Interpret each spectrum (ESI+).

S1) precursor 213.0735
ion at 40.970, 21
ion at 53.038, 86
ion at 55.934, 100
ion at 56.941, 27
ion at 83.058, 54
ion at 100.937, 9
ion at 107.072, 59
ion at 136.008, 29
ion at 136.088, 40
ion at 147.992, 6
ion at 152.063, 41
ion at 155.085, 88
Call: No confident match or formula. Observed at 204 s.

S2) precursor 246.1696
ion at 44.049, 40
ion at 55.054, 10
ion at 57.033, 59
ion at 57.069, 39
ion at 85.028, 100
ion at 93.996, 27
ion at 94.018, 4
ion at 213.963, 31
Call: Ion formula C12H24NO4+; adduct and structure open. Observed at 208 s.
Annotated peaks: 44.049 C2H6N+; 55.054 C4H7+; 57.033 C3H5O+; 57.069 C4H9+; 85.028 C4H5O2+

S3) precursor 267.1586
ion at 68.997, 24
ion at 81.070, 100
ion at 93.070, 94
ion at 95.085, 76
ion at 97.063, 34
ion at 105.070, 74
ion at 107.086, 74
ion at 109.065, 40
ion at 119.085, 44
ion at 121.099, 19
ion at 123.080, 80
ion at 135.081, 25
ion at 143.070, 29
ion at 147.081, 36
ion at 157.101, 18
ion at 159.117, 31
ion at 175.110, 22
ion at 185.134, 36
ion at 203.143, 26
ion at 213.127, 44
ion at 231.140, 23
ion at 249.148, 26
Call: C15H23O4+; most likely C15H22O4 as [M+H]+. No structure assigned. Observed at 214 s.
Annotated peaks: 68.997 C3HO2+; 81.070 C6H9+; 93.070 C7H9+; 95.085 C7H11+; 105.070 C8H9+; 107.086 C8H11+; 109.065 C7H9O+; 119.085 C9H11+; 123.080 C8H11O+; 143.070 C7H11O3+; 157.101 C12H13+; 159.117 C12H15+; 203.143 C14H19O+ (CH2O2 + H2O lost); 213.127 C15H17O+ (3 H2O lost); 249.148 C15H21O3+ (H2O lost)
Ranked candidates for C15H22O4 [M+H]+: Verrucarol, CC1=CC2OC3CC(O)C(C)(C2(CO)CC1)C31CO1 25%; CC1=CC2OCC3(O)CC4(O)CC3(C)C2(CC1)CO4 5%; Isoverrucarol, CC1=CC2OC3C(O)CC(C)(C2(CO)CC1)C31CO1 3%; something else 67%

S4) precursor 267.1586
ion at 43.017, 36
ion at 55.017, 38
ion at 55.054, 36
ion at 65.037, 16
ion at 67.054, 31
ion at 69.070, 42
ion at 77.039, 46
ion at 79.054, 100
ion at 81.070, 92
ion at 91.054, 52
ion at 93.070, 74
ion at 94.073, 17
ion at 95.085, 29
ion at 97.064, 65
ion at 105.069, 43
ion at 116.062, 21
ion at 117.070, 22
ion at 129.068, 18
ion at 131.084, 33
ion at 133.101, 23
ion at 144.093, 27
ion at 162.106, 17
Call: C15H23O4+; most likely C15H22O4 as [M+H]+. No structure assigned. Observed at 215 s.
Annotated peaks: 43.017 C2H3O+; 55.017 C3H3O+; 55.054 C4H7+; 65.037 C5H5+; 67.054 C5H7+; 69.070 C5H9+; 77.039 C6H5+; 79.054 C6H7+; 81.070 C6H9+; 91.054 C7H7+; 93.070 C7H9+; 95.085 C7H11+; 97.064 C6H9O+; 105.069 C8H9+; 116.062 C9H8+•; 117.070 C9H9+; 131.084 C10H11+; 133.101 C10H13+; 144.093 C11H12+•
Ranked candidates for C15H22O4 [M+H]+: CC1CC2OC2CC1OC(=O)C1CC2OC2CC1C 6%; Deoxyartemisinin, CC1CCC2C(C)C(=O)OC3OC4(C)CCC1C32O4 3%; CC1CC2OC2CC1OC(=O)C1(C)CCC2OC2C1 3%; something else 88%

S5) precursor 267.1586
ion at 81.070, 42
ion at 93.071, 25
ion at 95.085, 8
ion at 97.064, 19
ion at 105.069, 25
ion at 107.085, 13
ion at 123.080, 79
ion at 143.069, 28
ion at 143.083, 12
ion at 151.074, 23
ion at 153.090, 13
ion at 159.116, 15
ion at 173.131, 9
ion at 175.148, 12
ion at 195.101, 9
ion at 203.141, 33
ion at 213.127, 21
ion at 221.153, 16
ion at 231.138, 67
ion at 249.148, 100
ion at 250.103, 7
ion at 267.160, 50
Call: C15H23O4+; most likely C15H22O4 as [M+H]+. No structure assigned. Observed at 217 s.
Annotated peaks: 81.070 C6H9+; 93.071 C7H9+; 95.085 C7H11+; 97.064 C6H9O+; 105.069 C8H9+; 107.085 C8H11+; 123.080 C8H11O+; 143.069 C7H11O3+; 151.074 C9H11O2+; 153.090 C9H13O2+; 159.116 C12H15+; 175.148 C13H19+ (C2H4O4 lost); 195.101 C11H15O3+ (C4H8O lost); 213.127 C15H17O+ (3 H2O lost); 221.153 C14H21O2+ (CH2O2 lost); 231.138 C15H19O2+ (2 H2O lost); 249.148 C15H21O3+ (H2O lost); 267.160 C15H23O4+ (precursor)
Ranked candidates for C15H22O4 [M+H]+: Verrucarol, CC1=CC2OC3CC(O)C(C)(C2(CO)CC1)C31CO1 25%; something else 75%

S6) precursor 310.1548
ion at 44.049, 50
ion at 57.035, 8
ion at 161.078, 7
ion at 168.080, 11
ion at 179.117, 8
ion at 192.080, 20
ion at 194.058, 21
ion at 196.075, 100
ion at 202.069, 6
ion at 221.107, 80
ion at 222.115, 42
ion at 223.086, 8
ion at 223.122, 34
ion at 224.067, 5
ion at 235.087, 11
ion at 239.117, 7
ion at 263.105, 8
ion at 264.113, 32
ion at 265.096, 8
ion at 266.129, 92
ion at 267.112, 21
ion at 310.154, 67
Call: Ion formula C18H20N3O2+; adduct and structure open. Observed at 221 s.
Annotated peaks: 44.049 C2H6N+; 168.080 C12H10N+; 179.117 C10H15N2O+; 192.080 C14H10N+; 196.075 C13H10NO+; 221.107 C15H13N2+ (C3H7NO2 lost); 222.115 C15H14N2+•; 223.086 C14H11N2O+ (C4H9NO lost); 223.122 C15H15N2+ (C3H5NO2 lost); 235.087 C15H11N2O+ (C3H9NO lost); 239.117 C15H15N2O+ (C3H5NO lost); 264.113 C16H14N3O+ (C2H6O lost); 265.096 C16H13N2O2+ (C2H7N lost); 266.129 C16H16N3O+ (C2H4O lost); 267.112 C16H15N2O2+ (C2H5N lost); 310.154 C18H20N3O2+ (precursor)

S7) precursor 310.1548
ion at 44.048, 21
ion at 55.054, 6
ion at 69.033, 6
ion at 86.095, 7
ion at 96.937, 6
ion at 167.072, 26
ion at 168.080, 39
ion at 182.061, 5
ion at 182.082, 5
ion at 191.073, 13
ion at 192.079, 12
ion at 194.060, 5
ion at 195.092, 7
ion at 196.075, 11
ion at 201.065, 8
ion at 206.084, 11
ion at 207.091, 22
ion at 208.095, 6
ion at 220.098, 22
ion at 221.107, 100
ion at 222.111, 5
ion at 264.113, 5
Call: Ion formula C18H20N3O2+; adduct and structure open. Observed at 221 s.
Annotated peaks: 55.054 C4H7+; 69.033 C4H5O+; 167.072 C12H9N+•; 168.080 C12H10N+; 191.073 C14H9N+•; 194.060 C13H8NO+; 196.075 C13H10NO+; 201.065 C11H9N2O2+; 206.084 C14H10N2+•; 207.091 C14H11N2+; 221.107 C15H13N2+ (C3H7NO2 lost); 264.113 C16H14N3O+ (C2H6O lost)

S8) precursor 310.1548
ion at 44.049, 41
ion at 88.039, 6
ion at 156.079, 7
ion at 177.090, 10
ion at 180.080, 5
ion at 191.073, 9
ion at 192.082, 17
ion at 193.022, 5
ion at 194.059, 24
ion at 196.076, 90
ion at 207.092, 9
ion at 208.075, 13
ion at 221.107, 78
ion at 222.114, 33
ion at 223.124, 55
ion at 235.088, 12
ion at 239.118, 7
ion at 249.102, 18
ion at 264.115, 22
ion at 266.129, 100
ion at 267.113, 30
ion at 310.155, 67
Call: Ion formula C18H20N3O2+; adduct and structure open. Observed at 224 s.
Annotated peaks: 44.049 C2H6N+; 88.039 C3H6NO2+; 177.090 C11H13O2+; 180.080 C13H10N+; 194.059 C13H8NO+; 196.076 C13H10NO+; 207.092 C14H11N2+; 208.075 C14H10NO+; 221.107 C15H13N2+ (C3H7NO2 lost); 222.114 C15H14N2+•; 249.102 C16H13N2O+ (C2H7NO lost); 266.129 C16H16N3O+ (C2H4O lost); 267.113 C16H15N2O2+ (C2H5N lost); 310.155 C18H20N3O2+ (precursor)

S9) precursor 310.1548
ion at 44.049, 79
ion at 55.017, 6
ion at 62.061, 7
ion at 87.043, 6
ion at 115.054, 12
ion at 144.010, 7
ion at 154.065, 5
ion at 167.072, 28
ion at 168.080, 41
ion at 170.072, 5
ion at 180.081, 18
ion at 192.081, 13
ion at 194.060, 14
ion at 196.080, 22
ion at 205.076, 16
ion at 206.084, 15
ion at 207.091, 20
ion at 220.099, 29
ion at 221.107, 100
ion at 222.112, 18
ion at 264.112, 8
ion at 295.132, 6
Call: Ion formula C18H20N3O2+; adduct and structure open. Observed at 224 s.
Annotated peaks: 44.049 C2H6N+; 55.017 C3H3O+; 62.061 C2H8NO+; 87.043 C4H7O2+; 115.054 C9H7+; 154.065 C11H8N+; 167.072 C12H9N+•; 168.080 C12H10N+; 180.081 C13H10N+; 192.081 C14H10N+; 194.060 C13H8NO+; 205.076 C14H9N2+; 206.084 C14H10N2+•; 207.091 C14H11N2+; 220.099 C15H12N2+•; 221.107 C15H13N2+ (C3H7NO2 lost); 264.112 C16H14N3O+ (C2H6O lost)

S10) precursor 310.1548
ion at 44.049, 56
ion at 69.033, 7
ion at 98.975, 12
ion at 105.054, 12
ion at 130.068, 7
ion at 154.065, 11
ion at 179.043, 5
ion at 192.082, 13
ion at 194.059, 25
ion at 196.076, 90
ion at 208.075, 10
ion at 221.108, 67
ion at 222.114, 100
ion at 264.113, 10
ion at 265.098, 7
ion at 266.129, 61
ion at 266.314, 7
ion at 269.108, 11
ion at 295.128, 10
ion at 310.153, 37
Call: Ion formula C18H20N3O2+; adduct and structure open. Observed at 225 s.
Annotated peaks: 44.049 C2H6N+; 69.033 C4H5O+; 154.065 C11H8N+; 194.059 C13H8NO+; 196.076 C13H10NO+; 208.075 C14H10NO+; 221.108 C15H13N2+ (C3H7NO2 lost); 222.114 C15H14N2+•; 266.129 C16H16N3O+ (C2H4O lost); 310.153 C18H20N3O2+ (precursor)

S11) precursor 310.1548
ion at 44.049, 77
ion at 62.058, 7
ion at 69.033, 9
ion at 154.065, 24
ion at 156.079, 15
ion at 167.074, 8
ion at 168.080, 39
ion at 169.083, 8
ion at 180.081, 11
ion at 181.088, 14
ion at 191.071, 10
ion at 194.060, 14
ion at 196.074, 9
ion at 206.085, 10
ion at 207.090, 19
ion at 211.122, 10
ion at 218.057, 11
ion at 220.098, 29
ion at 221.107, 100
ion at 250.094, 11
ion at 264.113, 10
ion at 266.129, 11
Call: Ion formula C18H20N3O2+; adduct and structure open. Observed at 225 s.
Annotated peaks: 44.049 C2H6N+; 69.033 C4H5O+; 154.065 C11H8N+; 168.080 C12H10N+; 180.081 C13H10N+; 181.088 C13H11N+•; 194.060 C13H8NO+; 211.122 C14H15N2+ (C4H5NO2 lost); 220.098 C15H12N2+•; 221.107 C15H13N2+ (C3H7NO2 lost); 264.113 C16H14N3O+ (C2H6O lost)

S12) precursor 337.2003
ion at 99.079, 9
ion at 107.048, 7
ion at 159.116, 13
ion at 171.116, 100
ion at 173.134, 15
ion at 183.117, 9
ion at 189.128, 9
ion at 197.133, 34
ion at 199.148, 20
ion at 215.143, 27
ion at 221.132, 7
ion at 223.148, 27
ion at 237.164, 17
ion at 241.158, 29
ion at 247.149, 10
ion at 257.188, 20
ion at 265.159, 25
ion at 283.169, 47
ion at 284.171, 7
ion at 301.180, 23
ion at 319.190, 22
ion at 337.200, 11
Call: Ion formula C19H29O5+; adduct and structure open. Observed at 226 s.
Annotated peaks: 99.079 C6H11O+; 107.048 C7H7O+; 159.116 C12H15+; 171.116 C13H15+; 183.117 C14H15+; 189.128 C13H17O+; 199.148 C15H19+; 215.143 C15H19O+; 221.132 C17H17+; 223.148 C17H19+; 241.158 C17H21O+ (C2H8O4 lost); 265.159 C19H21O+ (H8O4 lost); 283.169 C19H23O2+ (3 H2O lost); 301.180 C19H25O3+ (2 H2O lost); 319.190 C19H27O4+ (H2O lost); 337.200 C19H29O5+ (precursor)

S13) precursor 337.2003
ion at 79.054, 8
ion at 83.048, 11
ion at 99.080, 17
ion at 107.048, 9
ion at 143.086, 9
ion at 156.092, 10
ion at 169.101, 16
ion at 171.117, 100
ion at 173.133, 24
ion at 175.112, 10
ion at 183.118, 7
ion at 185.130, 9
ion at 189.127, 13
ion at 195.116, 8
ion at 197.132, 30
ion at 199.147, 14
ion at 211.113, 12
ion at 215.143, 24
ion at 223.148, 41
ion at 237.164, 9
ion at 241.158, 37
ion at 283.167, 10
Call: C19H29O5+; most likely C19H28O5 as [M+H]+. No structure assigned. Observed at 226 s.
Annotated peaks: 79.054 C6H7+; 83.048 C5H7O+; 99.080 C6H11O+; 107.048 C7H7O+; 143.086 C11H11+; 169.101 C13H13+; 171.117 C13H15+; 175.112 C12H15O+; 189.127 C13H17O+; 199.147 C15H19+; 215.143 C15H19O+; 223.148 C17H19+; 237.164 C18H21+; 241.158 C17H21O+ (C2H8O4 lost)

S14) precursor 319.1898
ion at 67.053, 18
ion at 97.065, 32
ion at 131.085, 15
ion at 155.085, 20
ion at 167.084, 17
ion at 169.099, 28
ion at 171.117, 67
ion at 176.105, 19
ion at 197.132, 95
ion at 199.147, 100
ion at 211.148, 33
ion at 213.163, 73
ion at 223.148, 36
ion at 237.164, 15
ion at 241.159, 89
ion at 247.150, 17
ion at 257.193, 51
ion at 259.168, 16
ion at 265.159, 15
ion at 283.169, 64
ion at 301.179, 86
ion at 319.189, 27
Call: Ion formula C19H27O4+; adduct and structure open. Observed at 226 s.
Annotated peaks: 97.065 C6H9O+; 131.085 C10H11+; 155.085 C12H11+; 167.084 C13H11+; 171.117 C13H15+; 197.132 C15H17+; 199.147 C15H19+; 211.148 C16H19+; 213.163 C16H21+; 223.148 C17H19+ (C2H8O4 lost); 237.164 C18H21+ (CH6O4 lost); 241.159 C17H21O+ (C2H6O3 lost); 265.159 C19H21O+ (3 H2O lost); 283.169 C19H23O2+ (2 H2O lost); 301.179 C19H25O3+ (H2O lost); 319.189 C19H27O4+ (precursor)

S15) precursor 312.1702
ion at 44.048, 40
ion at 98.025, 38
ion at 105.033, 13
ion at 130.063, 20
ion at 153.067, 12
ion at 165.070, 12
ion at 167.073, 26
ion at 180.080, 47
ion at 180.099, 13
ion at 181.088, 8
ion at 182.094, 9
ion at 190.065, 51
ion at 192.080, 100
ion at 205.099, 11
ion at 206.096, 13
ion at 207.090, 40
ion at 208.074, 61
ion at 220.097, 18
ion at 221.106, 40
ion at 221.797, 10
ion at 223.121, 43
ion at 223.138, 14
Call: Ion formula C18H22N3O2+; adduct and structure open. Observed at 227 s.
Annotated peaks: 105.033 C7H5O+; 167.073 C12H9N+•; 180.080 C13H10N+; 192.080 C14H10N+; 206.096 C15H12N+; 207.090 C14H11N2+; 208.074 C14H10NO+; 221.106 C15H13N2+ (C3H9NO2 lost)

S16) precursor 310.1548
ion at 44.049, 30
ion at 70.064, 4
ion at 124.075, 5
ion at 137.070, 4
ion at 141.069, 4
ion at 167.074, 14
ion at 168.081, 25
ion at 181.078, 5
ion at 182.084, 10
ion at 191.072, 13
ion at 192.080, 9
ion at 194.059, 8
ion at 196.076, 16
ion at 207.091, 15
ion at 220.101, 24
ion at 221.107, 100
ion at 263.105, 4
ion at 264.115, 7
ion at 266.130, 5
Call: Ion formula C18H20N3O2+; adduct and structure open. Observed at 233 s.
Annotated peaks: 44.049 C2H6N+; 70.064 C4H8N+; 124.075 C7H10NO+; 137.070 C7H9N2O+; 141.069 C11H9+; 168.081 C12H10N+; 191.072 C14H9N+•; 192.080 C14H10N+; 194.059 C13H8NO+; 196.076 C13H10NO+; 207.091 C14H11N2+; 221.107 C15H13N2+ (C3H7NO2 lost)

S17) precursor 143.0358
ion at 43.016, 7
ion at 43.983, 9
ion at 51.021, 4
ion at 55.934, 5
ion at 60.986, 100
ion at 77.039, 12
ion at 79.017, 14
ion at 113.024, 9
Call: Not annotated. Observed at 234 s.

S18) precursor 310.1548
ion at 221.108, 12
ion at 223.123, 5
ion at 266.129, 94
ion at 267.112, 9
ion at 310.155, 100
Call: Ion formula C18H20N3O2+; adduct and structure open. Observed at 235 s.
Annotated peaks: 223.123 C15H15N2+ (C3H5NO2 lost); 266.129 C16H16N3O+ (C2H4O lost); 267.112 C16H15N2O2+ (C2H5N lost); 310.155 C18H20N3O2+ (precursor)

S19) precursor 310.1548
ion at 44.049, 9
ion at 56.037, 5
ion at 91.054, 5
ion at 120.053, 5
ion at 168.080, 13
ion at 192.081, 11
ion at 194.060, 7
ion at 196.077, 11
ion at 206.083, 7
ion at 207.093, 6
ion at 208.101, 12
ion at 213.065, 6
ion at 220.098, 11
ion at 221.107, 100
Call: Ion formula C18H20N3O2+; adduct and structure open. Observed at 235 s.
Annotated peaks: 44.049 C2H6N+; 91.054 C7H7+; 168.080 C12H10N+; 192.081 C14H10N+; 194.060 C13H8NO+; 213.065 C12H9N2O2+ (C6H11N lost); 220.098 C15H12N2+•; 221.107 C15H13N2+ (C3H7NO2 lost)

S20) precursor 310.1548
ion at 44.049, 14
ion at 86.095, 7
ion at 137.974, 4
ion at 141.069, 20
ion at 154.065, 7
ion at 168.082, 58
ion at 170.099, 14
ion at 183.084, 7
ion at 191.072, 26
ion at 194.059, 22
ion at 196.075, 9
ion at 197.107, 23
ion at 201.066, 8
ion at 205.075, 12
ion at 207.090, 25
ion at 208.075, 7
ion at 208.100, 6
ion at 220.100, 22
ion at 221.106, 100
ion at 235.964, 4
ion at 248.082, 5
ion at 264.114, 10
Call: Ion formula C18H20N3O2+; adduct and structure open. Observed at 236 s.
Annotated peaks: 44.049 C2H6N+; 141.069 C11H9+; 154.065 C11H8N+; 191.072 C14H9N+•; 194.059 C13H8NO+; 196.075 C13H10NO+; 197.107 C13H13N2+; 201.066 C11H9N2O2+; 205.075 C14H9N2+; 208.075 C14H10NO+; 221.106 C15H13N2+ (C3H7NO2 lost); 248.082 C15H10N3O+ (C3H10O lost)

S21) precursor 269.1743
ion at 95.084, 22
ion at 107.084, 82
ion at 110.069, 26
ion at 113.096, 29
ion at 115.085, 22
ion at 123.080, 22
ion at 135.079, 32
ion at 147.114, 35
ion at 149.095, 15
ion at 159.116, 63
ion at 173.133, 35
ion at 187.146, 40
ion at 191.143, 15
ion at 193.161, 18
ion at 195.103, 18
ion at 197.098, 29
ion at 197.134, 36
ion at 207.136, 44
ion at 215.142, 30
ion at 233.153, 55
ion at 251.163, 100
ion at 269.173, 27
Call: Ion formula C15H25O4+; adduct and structure open. Observed at 238 s.
Annotated peaks: 107.084 C8H11+; 113.096 C7H13O+; 123.080 C8H11O+; 149.095 C10H13O+; 159.116 C12H15+; 191.143 C13H19O+ (C2H6O3 lost); 215.142 C15H19O+ (3 H2O lost); 233.153 C15H21O2+ (2 H2O lost); 251.163 C15H23O3+ (H2O lost); 269.173 C15H25O4+ (precursor)

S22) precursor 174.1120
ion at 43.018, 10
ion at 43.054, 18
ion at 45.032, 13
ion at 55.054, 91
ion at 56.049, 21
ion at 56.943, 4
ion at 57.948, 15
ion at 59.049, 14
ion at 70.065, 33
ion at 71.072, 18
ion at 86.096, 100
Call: C8H16NO3+; most likely C8H15NO3 as [M+H]+. No structure assigned. Observed at 243 s.
Annotated peaks: 43.018 C2H3O+; 43.054 C3H7+; 55.054 C4H7+; 56.049 C3H6N+; 59.049 C3H7O+; 70.065 C4H8N+; 86.096 C5H12N+ (C3H4O3 lost)
Ranked candidates for C8H15NO3 [M+H]+: 2-[acetyl(methyl)amino]-3-methylbutanoic acid, CC(=O)N(C)C(C(=O)O)C(C)C 15%; something else 85%

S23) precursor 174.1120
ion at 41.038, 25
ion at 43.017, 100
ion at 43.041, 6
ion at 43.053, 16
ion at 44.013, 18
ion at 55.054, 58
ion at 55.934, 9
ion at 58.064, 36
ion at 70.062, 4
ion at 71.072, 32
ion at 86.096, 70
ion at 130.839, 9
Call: C8H16NO3+; most likely C8H15NO3 as [M+H]+. No structure assigned. Likely class: Carboxylic acids and derivatives. Observed at 245 s.
Annotated peaks: 41.038 C3H5+; 43.017 C2H3O+; 44.013 CH2NO+; 55.054 C4H7+; 58.064 C3H8N+; 86.096 C5H12N+ (C3H4O3 lost)
Ranked candidates for C8H15NO3 [M+H]+: N-acetyl-l-leucine, CC(=O)NC(CC(C)C)C(=O)O 33%; N-Acetyl-allo-isoleucine, CCC(C)C(NC(C)=O)C(=O)O 4%; 2-[acetyl(methyl)amino]-3-methylbutanoic acid, CC(=O)N(C)C(C(=O)O)C(C)C 3%; something else 60%

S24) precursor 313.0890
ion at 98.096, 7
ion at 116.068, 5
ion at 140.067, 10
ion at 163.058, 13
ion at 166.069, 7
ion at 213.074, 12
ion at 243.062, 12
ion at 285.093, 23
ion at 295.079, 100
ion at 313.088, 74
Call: C12H18NaO8+; most likely C12H18O8 as [M+Na]+. No structure assigned. Observed at 255 s.
Annotated peaks: 213.074 C10H13O5+; 285.093 C11H18NaO7+ (CO lost); 295.079 C12H16NaO7+ (H2O lost); 313.088 C12H18NaO8+ (precursor)

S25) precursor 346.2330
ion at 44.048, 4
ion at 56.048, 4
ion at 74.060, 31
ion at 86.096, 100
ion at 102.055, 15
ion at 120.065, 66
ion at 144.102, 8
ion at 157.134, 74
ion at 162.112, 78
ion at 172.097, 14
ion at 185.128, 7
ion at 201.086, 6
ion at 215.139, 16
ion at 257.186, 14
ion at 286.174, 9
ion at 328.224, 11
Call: C16H32N3O5+; most likely C16H31N3O5 as [M+H]+. No structure assigned. Observed at 259 s.
Annotated peaks: 44.048 C2H6N+; 56.048 C3H6N+; 74.060 C3H8NO+; 86.096 C5H12N+; 102.055 C4H8NO2+; 120.065 C4H10NO3+; 144.102 C7H14NO2+; 157.134 C8H17N2O+; 162.112 C7H16NO3+; 172.097 C8H14NO3+; 185.128 C9H17N2O2+; 201.086 C8H13N2O4+; 215.139 C10H19N2O3+; 257.186 C13H25N2O3+ (C3H7NO2 lost)

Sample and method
Source: Aspergillus section Flavi
Mass spectrometer: Agilent Quadrupole Time-of-Flight LC/MS
Preparation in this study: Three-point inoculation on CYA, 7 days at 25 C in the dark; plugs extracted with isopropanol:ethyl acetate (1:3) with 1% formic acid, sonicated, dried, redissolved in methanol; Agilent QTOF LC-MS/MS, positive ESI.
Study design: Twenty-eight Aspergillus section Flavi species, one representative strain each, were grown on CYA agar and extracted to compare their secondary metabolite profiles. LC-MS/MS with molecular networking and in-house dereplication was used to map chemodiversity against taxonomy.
Medium: Czapek yeast agar (CYA)
Extract: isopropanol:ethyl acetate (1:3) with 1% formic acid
Time: 7 days
Material: agar culture plugs
Study: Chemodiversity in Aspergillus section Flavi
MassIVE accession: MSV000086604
